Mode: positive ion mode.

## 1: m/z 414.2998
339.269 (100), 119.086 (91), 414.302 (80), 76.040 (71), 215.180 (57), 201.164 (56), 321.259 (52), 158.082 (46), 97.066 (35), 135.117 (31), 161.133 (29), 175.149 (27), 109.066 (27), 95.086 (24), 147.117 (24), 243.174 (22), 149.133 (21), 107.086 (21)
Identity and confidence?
Level 2: Glycoursodeoxycholic acid | C26H43NO5 | [M+H-2H2O]+ | CC(CCC(=O)NCC(=O)O)C1CCC2C3C(O)CC4CC(O)CCC4(C)C3CCC12C No standard was run, so an isomer is possible. Compound class: Lipids and lipid-like molecules / Steroids and steroid derivatives. It comes off at 779 s.
Assigned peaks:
- 414.302 precursor
- 339.269 C24H35O+ (C2H5NO2 lost)
- 321.259 C24H33+ (C2H7NO3 lost)
- 215.180 C16H23+
- 201.164 C15H21+
- 175.149 C13H19+
- 161.133 C12H17+
- 158.082 C7H12NO3+ from *C(C)CCC(=O)NCC(=O)O
- 149.133 C11H17+
- 147.117 C11H15+
- 135.117 C10H15+
- 119.086 C9H11+
- 107.086 C8H11+
- 95.086 C7H11+
- 76.040 C2H6NO2+

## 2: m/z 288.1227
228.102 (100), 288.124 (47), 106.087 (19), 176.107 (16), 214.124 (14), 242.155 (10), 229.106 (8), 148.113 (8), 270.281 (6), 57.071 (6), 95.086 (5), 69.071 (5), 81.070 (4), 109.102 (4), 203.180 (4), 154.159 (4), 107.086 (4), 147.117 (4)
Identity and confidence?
Ion formula C16H18NO4+; adduct and structure open. (p = 1.00). It comes off at 780 s.
Possible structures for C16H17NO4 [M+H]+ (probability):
- Pipermethystine, CC(=O)OC1C=CC(=O)N(C(=O)CCc2ccccc2)C1: 0.28
- something else: 0.72
Assigned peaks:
- 288.124 precursor
- 228.102 C14H14NO2+ (C2H4O2 lost)
- 214.124 C14H16NO+ (C2H2O3 lost)
- 176.107 C11H14NO+
- 148.113 C10H14N+
- 106.087 C4H12NO2+
- 95.086 C7H11+
- 81.070 C6H9+
- 69.071 C5H9+
- 57.071 C4H9+

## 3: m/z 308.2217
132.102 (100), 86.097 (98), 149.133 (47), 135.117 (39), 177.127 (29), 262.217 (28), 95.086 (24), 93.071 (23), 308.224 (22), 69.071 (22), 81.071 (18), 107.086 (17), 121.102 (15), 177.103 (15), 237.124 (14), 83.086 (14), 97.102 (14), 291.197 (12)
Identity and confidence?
Ion formula C18H30NO3+; adduct and structure open. Likely class: Carboxylic acids and derivatives. (p = 1.00). It comes off at 781 s.
Assigned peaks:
- 308.224 precursor
- 291.197 C18H27O3+ (NH3 lost)
- 262.217 C17H28NO+ (CH2O2 lost)
- 177.127 C12H17O+
- 149.133 C11H17+
- 135.117 C10H15+
- 132.102 C6H14NO2+
- 121.102 C9H13+
- 107.086 C8H11+
- 97.102 C7H13+
- 95.086 C7H11+
- 93.071 C7H9+
- 86.097 C5H12N+
- 83.086 C6H11+
- 81.071 C6H9+
- 69.071 C5H9+

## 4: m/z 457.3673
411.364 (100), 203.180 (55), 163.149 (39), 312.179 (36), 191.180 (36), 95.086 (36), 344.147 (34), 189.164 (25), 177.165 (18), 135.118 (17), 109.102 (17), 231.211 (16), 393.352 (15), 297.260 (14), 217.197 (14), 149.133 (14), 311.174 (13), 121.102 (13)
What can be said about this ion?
Ion C30H49O3+, likely [M+H]+ of C30H48O3; structure open. Likely class: Prenol lipids. (p = 0.94). It comes off at 781 s.
Possible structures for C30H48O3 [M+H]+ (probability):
- Oleanolic acid, CC1(C)CCC2(C(=O)O)CCC3(C)C(=CCC4C5(C)CCC(O)C(C)(C)C5CCC43C)C2C1: 0.30
- Ursolic acid, CC1CCC2(C(=O)O)CCC3(C)C(=CCC4C5(C)CCC(O)C(C)(C)C5CCC43C)C2C1C: 0.15
- CC(C)=C1CCC2(C(=O)O)CCC3(C)C(CCC4C5(C)CCC(O)C(C)(C)C5CCC43C)C12: 0.08
- 28-oxoallobetulin, CC1(C)CCC23CCC4(C)C(CCC5C6(C)CCC(O)C(C)(C)C6CCC54C)C2C1OC3=O: 0.04
- Maprounic acid, CC1(C)CCC2(C(=O)O)CC=C3C(C)(CCC4C3(C)CCC3C(C)(C)C(O)CCC43C)C2C1: 0.03
- something else: 0.40
Assigned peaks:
- 411.364 C29H47O+ (CH2O2 lost)
- 393.352 C29H45+ (CH2O2 + H2O lost)
- 231.211 C17H27+
- 217.197 C16H25+
- 203.180 C15H23+
- 191.180 C14H23+
- 189.164 C14H21+
- 177.165 C13H21+
- 163.149 C12H19+
- 149.133 C11H17+
- 135.118 C10H15+
- 121.102 C9H13+
- 109.102 C8H13+
- 95.086 C7H11+

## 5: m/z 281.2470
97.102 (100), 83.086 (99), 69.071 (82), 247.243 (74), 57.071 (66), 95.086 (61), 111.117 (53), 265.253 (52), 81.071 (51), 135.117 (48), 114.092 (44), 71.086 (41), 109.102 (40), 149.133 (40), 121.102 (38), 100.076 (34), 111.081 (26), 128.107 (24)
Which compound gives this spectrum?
Ion formula C18H33O2+; adduct and structure open. (p = 1.00). It comes off at 782 s.
Assigned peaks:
- 149.133 C11H17+
- 135.117 C10H15+
- 121.102 C9H13+
- 111.117 C8H15+
- 111.081 C7H11O+
- 109.102 C8H13+
- 97.102 C7H13+
- 95.086 C7H11+
- 83.086 C6H11+
- 81.071 C6H9+
- 71.086 C5H11+
- 69.071 C5H9+
- 57.071 C4H9+

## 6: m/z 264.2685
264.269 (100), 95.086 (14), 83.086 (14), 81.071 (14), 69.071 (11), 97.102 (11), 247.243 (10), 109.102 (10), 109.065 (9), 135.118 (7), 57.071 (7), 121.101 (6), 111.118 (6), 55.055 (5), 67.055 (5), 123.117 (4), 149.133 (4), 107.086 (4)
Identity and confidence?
Ion formula C18H34N+; adduct and structure open. May be an in-source fragment. (p = 1.00). It comes off at 783 s.
Assigned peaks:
- 264.269 precursor
- 247.243 C18H31+ (NH3 lost)
- 149.133 C11H17+
- 135.118 C10H15+
- 123.117 C9H15+
- 121.101 C9H13+
- 111.118 C8H15+
- 109.102 C8H13+
- 107.086 C8H11+
- 97.102 C7H13+
- 95.086 C7H11+
- 83.086 C6H11+
- 81.071 C6H9+
- 69.071 C5H9+
- 67.055 C5H7+
- 57.071 C4H9+
- 55.055 C4H7+

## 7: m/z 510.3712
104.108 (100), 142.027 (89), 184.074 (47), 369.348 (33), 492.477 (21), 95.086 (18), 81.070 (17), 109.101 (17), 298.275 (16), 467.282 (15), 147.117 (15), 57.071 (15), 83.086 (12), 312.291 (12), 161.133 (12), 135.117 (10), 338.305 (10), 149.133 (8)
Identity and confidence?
Ion formula C29H53NO4P+; adduct and structure open. Likely class: Steroids and steroid derivatives. (p = 0.94). It comes off at 783 s.
Assigned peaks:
- 184.074 C5H15NO4P+
- 161.133 C12H17+
- 149.133 C11H17+
- 147.117 C11H15+
- 142.027 C2H9NO4P+
- 135.117 C10H15+
- 109.101 C8H13+
- 104.108 C5H14NO+
- 95.086 C7H11+
- 83.086 C6H11+
- 81.070 C6H9+
- 57.071 C4H9+

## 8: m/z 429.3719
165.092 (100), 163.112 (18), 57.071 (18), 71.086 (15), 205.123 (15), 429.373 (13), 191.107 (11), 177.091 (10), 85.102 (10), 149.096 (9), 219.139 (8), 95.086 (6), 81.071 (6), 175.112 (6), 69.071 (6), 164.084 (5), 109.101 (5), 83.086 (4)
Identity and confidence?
Ion formula C29H49O2+; adduct and structure open. Likely class: Prenol lipids. (p = 0.99). It comes off at 783 s.
Possible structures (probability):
- Cc1c(C)c2c(c(C)c1O)C=CC(C)(CCCC(C)CCCC(C)CCCC(C)C)O2 as [M+H]+: 0.12
- Tocopherylquinone, CC1=C(C)C(=O)C(CCC(C)(O)CCCC(C)CCCC(C)CCCC(C)C)=C(C)C1=O as [M+H-H2O]+: 0.09
- Cc1c(C)c2c(c(C)c1O)CCC(C)(CCCC(C)CCCC(C)CCCC(C)(C)O)O2 as [M+H-H2O]+: 0.04
- 13-hydroxy-alpha-tocopherol, Cc1c(C)c2c(c(C)c1O)CCC(C)(CCCC(C)CCCC(C)CCCC(C)CO)O2 as [M+H-H2O]+: 0.03
- something else: 0.72
Assigned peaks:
- 429.373 precursor
- 219.139 C14H19O2+
- 205.123 C13H17O2+
- 191.107 C12H15O2+
- 177.091 C11H13O2+
- 175.112 C12H15O+
- 165.092 C10H13O2+
- 163.112 C11H15O+
- 149.096 C10H13O+
- 109.101 C8H13+
- 95.086 C7H11+
- 85.102 C6H13+
- 83.086 C6H11+
- 81.071 C6H9+
- 71.086 C5H11+
- 69.071 C5H9+
- 57.071 C4H9+

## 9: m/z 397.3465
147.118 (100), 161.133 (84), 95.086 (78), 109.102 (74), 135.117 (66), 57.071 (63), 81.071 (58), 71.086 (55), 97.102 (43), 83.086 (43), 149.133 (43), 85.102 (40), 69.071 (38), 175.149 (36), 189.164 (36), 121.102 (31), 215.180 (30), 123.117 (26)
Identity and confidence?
Ion formula C28H45O+; adduct and structure open. Likely class: Steroids and steroid derivatives. (p = 1.00). It comes off at 784 s.
Possible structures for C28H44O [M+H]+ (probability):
- ergosta-5,7,24(28)-trien-3beta-ol, C=C(CCC(C)C1CCC2C3=CC=C4CC(O)CCC4(C)C3CCC21C)C(C)C: 0.08
- Vitamin D2, C=C1CCC(O)CC1=CC=C1CCCC2(C)C1CCC2C(C)C=CC(C)C(C)C: 0.05
- something else: 0.87
Assigned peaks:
- 215.180 C16H23+
- 189.164 C14H21+
- 175.149 C13H19+
- 161.133 C12H17+
- 149.133 C11H17+
- 147.118 C11H15+
- 135.117 C10H15+
- 123.117 C9H15+
- 121.102 C9H13+
- 109.102 C8H13+
- 97.102 C7H13+
- 95.086 C7H11+
- 85.102 C6H13+
- 83.086 C6H11+
- 81.071 C6H9+
- 71.086 C5H11+
- 69.071 C5H9+
- 57.071 C4H9+

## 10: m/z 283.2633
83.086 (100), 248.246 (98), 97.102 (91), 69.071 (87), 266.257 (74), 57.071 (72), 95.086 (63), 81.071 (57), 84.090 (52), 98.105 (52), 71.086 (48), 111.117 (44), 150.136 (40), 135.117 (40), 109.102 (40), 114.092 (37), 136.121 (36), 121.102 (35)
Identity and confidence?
Ion formula C18H35O2+; adduct and structure open. (p = 1.00). It comes off at 785 s.
Assigned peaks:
- 135.117 C10H15+
- 121.102 C9H13+
- 111.117 C8H15+
- 109.102 C8H13+
- 97.102 C7H13+
- 95.086 C7H11+
- 83.086 C6H11+
- 81.071 C6H9+
- 71.086 C5H11+
- 69.071 C5H9+
- 57.071 C4H9+

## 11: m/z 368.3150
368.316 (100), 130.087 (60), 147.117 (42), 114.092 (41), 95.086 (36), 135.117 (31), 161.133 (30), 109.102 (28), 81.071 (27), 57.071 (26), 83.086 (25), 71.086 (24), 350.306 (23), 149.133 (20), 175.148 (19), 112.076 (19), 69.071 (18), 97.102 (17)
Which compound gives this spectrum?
Ion C22H42NO3+, likely [M+H]+ of C22H41NO3; structure open. (p = 0.83). It comes off at 786 s.
Assigned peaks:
- 368.316 precursor
- 350.306 C22H40NO2+ (H2O lost)
- 175.148 C13H19+
- 161.133 C12H17+
- 149.133 C11H17+
- 147.117 C11H15+
- 135.117 C10H15+
- 130.087 C6H12NO2+
- 114.092 C6H12NO+
- 112.076 C6H10NO+
- 109.102 C8H13+
- 97.102 C7H13+
- 95.086 C7H11+
- 83.086 C6H11+
- 81.071 C6H9+
- 71.086 C5H11+
- 69.071 C5H9+
- 57.071 C4H9+

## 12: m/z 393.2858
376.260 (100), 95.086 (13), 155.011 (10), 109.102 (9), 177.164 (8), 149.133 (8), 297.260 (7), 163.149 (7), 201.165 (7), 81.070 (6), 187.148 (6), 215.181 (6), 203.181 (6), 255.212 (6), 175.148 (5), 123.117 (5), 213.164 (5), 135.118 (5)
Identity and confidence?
Tentative composition C21H37N4O3+. (p = 0.81). It comes off at 787 s.
Assigned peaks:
- 376.260 C21H34N3O3+ (NH3 lost)
- 255.212 C19H27+
- 215.181 C16H23+
- 213.164 C16H21+
- 203.181 C15H23+
- 201.165 C15H21+
- 187.148 C14H19+
- 177.164 C13H21+
- 175.148 C13H19+
- 163.149 C12H19+
- 149.133 C11H17+
- 135.118 C10H15+
- 123.117 C9H15+
- 109.102 C8H13+
- 95.086 C7H11+
- 81.070 C6H9+

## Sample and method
Source given for the study: cereal vinegar sediment (food)
Instrument: Q Exactive HF-X
Preparation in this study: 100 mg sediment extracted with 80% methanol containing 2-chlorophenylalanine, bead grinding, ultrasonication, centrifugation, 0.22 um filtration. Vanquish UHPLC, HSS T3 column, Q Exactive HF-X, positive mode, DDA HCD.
Method: positive mode, HSS T3, Q Exactive HF-X
Extract: 80% methanol
Material: cereal vinegar sediment
Dataset: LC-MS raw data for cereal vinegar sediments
Keywords: cereal vinegar sediment, LC-MS
